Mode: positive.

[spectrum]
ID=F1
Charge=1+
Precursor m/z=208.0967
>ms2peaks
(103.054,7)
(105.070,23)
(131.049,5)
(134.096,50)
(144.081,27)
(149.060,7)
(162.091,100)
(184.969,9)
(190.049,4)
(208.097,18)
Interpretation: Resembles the [M+H]+ spectrum of a known compound (CC(O)CNC(Cc1ccccc1)C(=O)O, m/z 224.1281); the precursor differs by -CH4. Likely C11H13NO3, observed as [M+H]+. The formula is firmer than the structure. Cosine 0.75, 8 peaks. Elutes at 39 s.
Peaks: m/z 103.054 C8H7+; m/z 105.070 C8H9+; m/z 131.049 C9H7O+ loss of C2H7NO2; m/z 144.081 C10H10N+ loss of CH2O2 + H2O; m/z 149.060 C9H9O2+ loss of C2H5NO; m/z 162.091 C10H12NO+ loss of CH2O2; m/z 208.097 C11H14NO3+ (precursor)

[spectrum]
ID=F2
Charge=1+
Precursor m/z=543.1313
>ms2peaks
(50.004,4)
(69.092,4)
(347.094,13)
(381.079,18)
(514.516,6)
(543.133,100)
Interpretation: Ion formula C21H28NaO15+; adduct and structure open. Elutes at 18 s.
Peaks: m/z 347.094 C12H20NaO10+; m/z 381.079 C15H18NaO10+; m/z 543.133 C21H28NaO15+ (precursor)

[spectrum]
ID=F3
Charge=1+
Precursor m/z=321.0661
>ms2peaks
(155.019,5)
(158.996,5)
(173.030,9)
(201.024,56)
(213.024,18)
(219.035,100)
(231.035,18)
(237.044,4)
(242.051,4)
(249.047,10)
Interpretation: Not annotated. Elutes at 22 s.

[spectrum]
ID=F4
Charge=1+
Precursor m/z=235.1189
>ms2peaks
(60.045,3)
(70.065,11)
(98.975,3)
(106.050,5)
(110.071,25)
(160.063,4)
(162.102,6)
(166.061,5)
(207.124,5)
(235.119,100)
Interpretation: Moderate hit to Cyclo(his-pro), O=C1NC(Cc2cnc[nH]2)C(=O)N2CCCC12; C11H14N4O2 as [M+H]+. The formula is firmer than the structure. (Carboxylic acids and derivatives). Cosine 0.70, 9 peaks. Elutes at 20 s.
Peaks: m/z 70.065 C4H8N+; m/z 110.071 C5H8N3+; m/z 162.102 C9H12N3+ loss of C2H3NO2; m/z 166.061 C7H8N3O2+ loss of C4H7N; m/z 207.124 C10H15N4O+ loss of CO; m/z 235.119 C11H15N4O2+ (precursor)

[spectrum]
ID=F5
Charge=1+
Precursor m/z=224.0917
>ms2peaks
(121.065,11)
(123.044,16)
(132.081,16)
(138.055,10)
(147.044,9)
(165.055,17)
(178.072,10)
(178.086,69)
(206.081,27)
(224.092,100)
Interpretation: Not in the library, but it fragments like a known compound (O=C(O)C(CO)NC(Cc1ccc(O)cc1)C(=O)O) offset by -46.0055 = -CH2O2. So [M+H]+ of C11H13NO4. The formula is firmer than the structure. Elutes at 27 s.
Peaks: m/z 121.065 C8H9O+; m/z 123.044 C7H7O2+; m/z 132.081 C9H10N+ loss of C2H4O4; m/z 147.044 C9H7O2+ loss of C2H7NO2; m/z 165.055 C9H9O3+ loss of C2H5NO; m/z 178.086 C10H12NO2+ loss of CH2O2; m/z 206.081 C11H12NO3+ loss of H2O; m/z 224.092 C11H14NO4+ (precursor)

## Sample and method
Sample origin: Homo sapiens
Instrument: Q Exactive
Preparation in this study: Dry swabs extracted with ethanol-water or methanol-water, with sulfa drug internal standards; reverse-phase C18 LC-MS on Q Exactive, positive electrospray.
Time: day 24
Clinical group: Staphylococcus aureus device infection
Treatment: bacteriophage therapy with antibiotics
Method: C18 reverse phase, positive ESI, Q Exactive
Material: skin swab
Extract: ethanol-water (1:1)
Data set: Bacteriophage
